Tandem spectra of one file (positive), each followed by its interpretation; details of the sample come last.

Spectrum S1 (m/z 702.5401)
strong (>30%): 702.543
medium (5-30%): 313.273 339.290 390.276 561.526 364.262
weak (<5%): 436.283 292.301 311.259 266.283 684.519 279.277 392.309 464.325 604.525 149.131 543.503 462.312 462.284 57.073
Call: Likely formula C39H76NO7P ([M+H]+, ion C39H77NO7P+). Likely class: Glycerophospholipids. Retention 422 s.
Fragment ions: 702.543: C39H77NO7P+ precursor; 561.526: C37H69O3+ (loss of C2H8NO4P); 436.283: C21H43NO6P+; 390.276: C20H41NO4P+; 339.290: C21H39O3+; 313.273: C19H37O3+; 311.259: C19H35O3+; 292.301: C20H38N+; 266.283: C18H36N+

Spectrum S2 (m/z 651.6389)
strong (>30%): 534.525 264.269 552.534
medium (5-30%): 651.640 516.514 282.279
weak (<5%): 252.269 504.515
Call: [M+NH4]+ of Cer 41:2;O2, C41H79NO3. Retention 425 s.
Fragment ions: 651.640: C41H83N2O3+ precursor; 552.534: C35H70NO3+ (loss of C6H13N); 534.525: C35H68NO2+ (loss of C6H15NO); 282.279: C18H36NO+; 264.269: C18H34N+

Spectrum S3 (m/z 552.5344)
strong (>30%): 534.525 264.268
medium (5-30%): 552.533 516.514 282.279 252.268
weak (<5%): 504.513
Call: Level 3: Cer 18:1;O2/17:0 | C35H69NO3 | [M+H]+. Retention 429 s.
Fragment ions: 552.533: C35H70NO3+ precursor; 534.525: C35H68NO2+ (loss of H2O); 516.514: C35H66NO+ (loss of 2 H2O); 282.279: C18H36NO+; 264.268: C18H34N+; 252.268: C17H34N+

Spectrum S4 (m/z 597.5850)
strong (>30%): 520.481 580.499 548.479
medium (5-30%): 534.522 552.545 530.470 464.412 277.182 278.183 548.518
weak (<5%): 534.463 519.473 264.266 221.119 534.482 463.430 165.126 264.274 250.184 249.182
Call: No confident match or formula. Retention 430 s.

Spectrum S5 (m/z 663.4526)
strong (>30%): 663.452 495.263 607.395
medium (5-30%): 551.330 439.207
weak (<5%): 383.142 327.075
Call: [M+H]+ of Tris(2,4-di-tert-butylphenyl)phosphate (C42H63O4P); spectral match. c1(OP(=O)(Oc2ccc(C(C)(C)C)cc2C(C)(C)C)Oc2ccc(C(C)(C)C)cc2C(C)(C)C)ccc(C(C)(C)C)cc1C(C)(C)C. Compound class: Organic phosphoric acids and derivatives. Retention 459 s.
Fragment ions: 663.452: C42H64O4P+ precursor; 607.395: C38H56O4P+ (loss of C4H8); 551.330: C34H48O4P+ (loss of C8H16); 383.142: C22H24O4P+

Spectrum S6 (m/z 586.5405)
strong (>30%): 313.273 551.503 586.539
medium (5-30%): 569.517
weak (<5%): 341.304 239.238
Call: DG 16:0_16:0, C35H68O5, [M+NH4]+; diacylglycerol by its class-specific fragments. The spectrum gives chain length, not branching or attachment site. Retention 471 s.
Fragment ions: 586.539: C35H72NO5+ precursor; 569.517: C35H69O5+ (loss of NH3); 551.503: C35H67O4+ (loss of H2O + NH3); 313.273: C19H37O3+

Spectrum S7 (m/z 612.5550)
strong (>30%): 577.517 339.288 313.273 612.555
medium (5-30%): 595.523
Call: Head-group and chain ions give diacylglycerol: DG 16:0_18:1, C37H70O5, [M+NH4]+. Retention 471 s.
Fragment ions: 612.555: C37H74NO5+ precursor; 577.517: C37H69O4+ (loss of H2O + NH3); 339.288: C21H39O3+; 313.273: C19H37O3+

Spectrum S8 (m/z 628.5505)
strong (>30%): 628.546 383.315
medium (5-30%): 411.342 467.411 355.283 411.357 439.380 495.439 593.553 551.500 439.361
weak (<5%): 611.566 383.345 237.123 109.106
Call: Lipid: TG 34:0 (C37H70O6, [M+NH4]+). Only the total of carbons and double bonds is known. Retention 496 s.
Fragment ions: 628.546: C37H74NO6+ precursor; 495.439: C31H59O4+ (loss of C6H15NO2); 467.411: C29H55O4+ (loss of C8H19NO2); 439.380: C27H51O4+ (loss of C10H23NO2); 383.315: C23H43O4+; 355.283: C21H39O4+

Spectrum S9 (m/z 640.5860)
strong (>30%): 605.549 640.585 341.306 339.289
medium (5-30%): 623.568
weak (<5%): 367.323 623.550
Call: Lipid: DG 18:0_18:1 (C39H74O5, [M+NH4]+). Retention 506 s.
Fragment ions: 640.585: C39H78NO5+ precursor; 605.549: C39H73O4+ (loss of H2O + NH3); 341.306: C21H41O3+; 339.289: C21H39O3+

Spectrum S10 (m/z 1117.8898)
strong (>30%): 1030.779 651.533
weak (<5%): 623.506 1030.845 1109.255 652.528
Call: No annotation. Retention 516 s.

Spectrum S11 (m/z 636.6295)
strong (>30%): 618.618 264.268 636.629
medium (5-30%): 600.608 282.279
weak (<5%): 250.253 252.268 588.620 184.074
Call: Head-group and chain ions give ceramide: Cer 18:1;O2/23:0, C41H81NO3, [M+H]+. Double-bond positions are not determined. Retention 524 s.
Fragment ions: 636.629: C41H82NO3+ precursor; 618.618: C41H80NO2+ (loss of H2O); 600.608: C41H78NO+ (loss of 2 H2O); 282.279: C18H36NO+; 264.268: C18H34N+; 250.253: C17H32N+

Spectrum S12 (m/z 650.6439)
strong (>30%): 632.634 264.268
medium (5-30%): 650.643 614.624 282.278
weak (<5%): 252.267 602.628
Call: Head-group and chain ions give ceramide: Cer 18:1;O2/24:0, C42H83NO3, [M+H]+. Double-bond positions are not determined. Retention 532 s.
Fragment ions: 650.643: C42H84NO3+ precursor; 632.634: C42H82NO2+ (loss of H2O); 614.624: C42H80NO+ (loss of 2 H2O); 282.278: C18H36NO+; 264.268: C18H34N+

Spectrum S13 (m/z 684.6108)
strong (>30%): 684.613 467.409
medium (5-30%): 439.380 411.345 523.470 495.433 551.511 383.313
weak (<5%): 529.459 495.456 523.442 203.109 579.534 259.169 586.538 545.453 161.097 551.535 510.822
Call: Lipid: TG 38:0 (C41H78O6, [M+NH4]+). Retention 546 s.
Fragment ions: 684.613: C41H82NO6+ precursor; 579.534: C37H71O4+ (loss of C4H11NO2); 523.470: C33H63O4+ (loss of C8H19NO2); 467.409: C29H55O4+; 439.380: C27H51O4+; 411.345: C25H47O4+

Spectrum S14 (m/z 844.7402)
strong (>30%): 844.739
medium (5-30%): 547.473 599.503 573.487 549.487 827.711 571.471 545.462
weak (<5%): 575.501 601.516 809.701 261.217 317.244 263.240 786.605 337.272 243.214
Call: Level 3: TG 50:4 | C53H94O6 | [M+NH4]+. Retention 597 s.
Fragment ions: 844.739: C53H98NO6+ precursor; 827.711: C53H95O6+ (loss of NH3); 809.701: C53H93O5+ (loss of H2O + NH3); 601.516: C39H69O4+; 599.503: C39H67O4+; 575.501: C37H67O4+; 573.487: C37H65O4+; 571.471: C37H63O4+; 549.487: C35H65O4+; 547.473: C35H63O4+

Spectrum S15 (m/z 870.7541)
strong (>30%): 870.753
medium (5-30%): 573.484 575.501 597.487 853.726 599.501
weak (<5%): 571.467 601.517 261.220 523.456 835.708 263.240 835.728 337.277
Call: Level 3: TG 52:5 | C55H96O6 | [M+NH4]+. Sum composition; the individual chains are not resolved. Retention 600 s.
Fragment ions: 870.753: C55H100NO6+ precursor; 853.726: C55H97O6+ (loss of NH3); 601.517: C39H69O4+; 599.501: C39H67O4+; 597.487: C39H65O4+; 575.501: C37H67O4+; 261.220: C18H29O+

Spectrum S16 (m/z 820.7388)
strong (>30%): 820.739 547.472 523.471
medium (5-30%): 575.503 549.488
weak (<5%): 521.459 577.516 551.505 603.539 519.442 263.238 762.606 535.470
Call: [M+NH4]+ of TG 48:2, C51H94O6 (rule-based lipid annotation). Only the total of carbons and double bonds is known. Retention 608 s.
Fragment ions: 820.739: C51H98NO6+ precursor; 577.516: C37H69O4+; 575.503: C37H67O4+; 551.505: C35H67O4+; 549.488: C35H65O4+; 547.472: C35H63O4+; 523.471: C33H63O4+; 521.459: C33H61O4+

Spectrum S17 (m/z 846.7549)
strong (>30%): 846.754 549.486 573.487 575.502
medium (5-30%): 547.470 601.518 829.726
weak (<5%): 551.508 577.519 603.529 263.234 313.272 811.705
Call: Level 3: TG 50:3 | C53H96O6 | [M+NH4]+. Retention 610 s.
Fragment ions: 846.754: C53H100NO6+ precursor; 829.726: C53H97O6+ (loss of NH3); 601.518: C39H69O4+; 577.519: C37H69O4+; 575.502: C37H67O4+; 573.487: C37H65O4+; 549.486: C35H65O4+; 547.470: C35H63O4+

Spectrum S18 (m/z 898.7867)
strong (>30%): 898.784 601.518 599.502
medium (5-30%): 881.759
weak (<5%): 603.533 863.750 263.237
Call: [M+NH4]+ of TG 54:5, C57H100O6 (rule-based lipid annotation). Sum composition; the individual chains are not resolved. Retention 613 s.
Fragment ions: 898.784: C57H104NO6+ precursor; 881.759: C57H101O6+ (loss of NH3); 603.533: C39H71O4+; 601.518: C39H69O4+; 599.502: C39H67O4+

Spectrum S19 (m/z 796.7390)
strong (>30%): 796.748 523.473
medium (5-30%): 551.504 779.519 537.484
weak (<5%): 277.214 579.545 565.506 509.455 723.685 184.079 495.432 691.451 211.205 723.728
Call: [M+NH4]+ of TG 46:0, C49H94O6 (rule-based lipid annotation). Retention 615 s.
Fragment ions: 796.748: C49H98NO6+ precursor; 551.504: C35H67O4+; 523.473: C33H63O4+; 509.455: C32H61O4+

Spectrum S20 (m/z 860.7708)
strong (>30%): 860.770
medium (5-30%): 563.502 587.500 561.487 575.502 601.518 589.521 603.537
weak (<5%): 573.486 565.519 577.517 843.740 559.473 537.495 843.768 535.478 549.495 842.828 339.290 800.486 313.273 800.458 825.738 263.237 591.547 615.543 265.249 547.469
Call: Lipid: TG 51:3 (C54H98O6, [M+NH4]+). Sum composition; the individual chains are not resolved. Retention 619 s.
Fragment ions: 860.770: C54H102NO6+ precursor; 843.740: C54H99O6+ (loss of NH3); 825.738: C54H97O5+ (loss of H2O + NH3); 603.537: C39H71O4+; 601.518: C39H69O4+; 589.521: C38H69O4+; 577.517: C37H69O4+; 575.502: C37H67O4+; 573.486: C37H65O4+; 565.519: C36H69O4+; 563.502: C36H67O4+; 561.487: C36H65O4+; 559.473: C36H63O4+; 339.290: C21H39O3+; 313.273: C19H37O3+; 263.237: C18H31O+

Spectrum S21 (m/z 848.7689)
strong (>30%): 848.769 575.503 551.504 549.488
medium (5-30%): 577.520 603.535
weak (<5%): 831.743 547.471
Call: Lipid: TG 50:2 (C53H98O6, [M+NH4]+). Only the total of carbons and double bonds is known. Retention 621 s.
Fragment ions: 848.769: C53H102NO6+ precursor; 603.535: C39H71O4+; 577.520: C37H69O4+; 575.503: C37H67O4+; 551.504: C35H67O4+; 549.488: C35H65O4+

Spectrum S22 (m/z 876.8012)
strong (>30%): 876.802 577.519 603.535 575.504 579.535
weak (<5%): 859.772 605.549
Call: [M+NH4]+ of TG 52:2, C55H102O6 (rule-based lipid annotation). Only the total of carbons and double bonds is known. Retention 636 s.
Fragment ions: 876.802: C55H106NO6+ precursor; 603.535: C39H71O4+; 579.535: C37H71O4+; 577.519: C37H69O4+; 575.504: C37H67O4+

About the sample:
Run type: pooled QC
Method: positive mode
Title: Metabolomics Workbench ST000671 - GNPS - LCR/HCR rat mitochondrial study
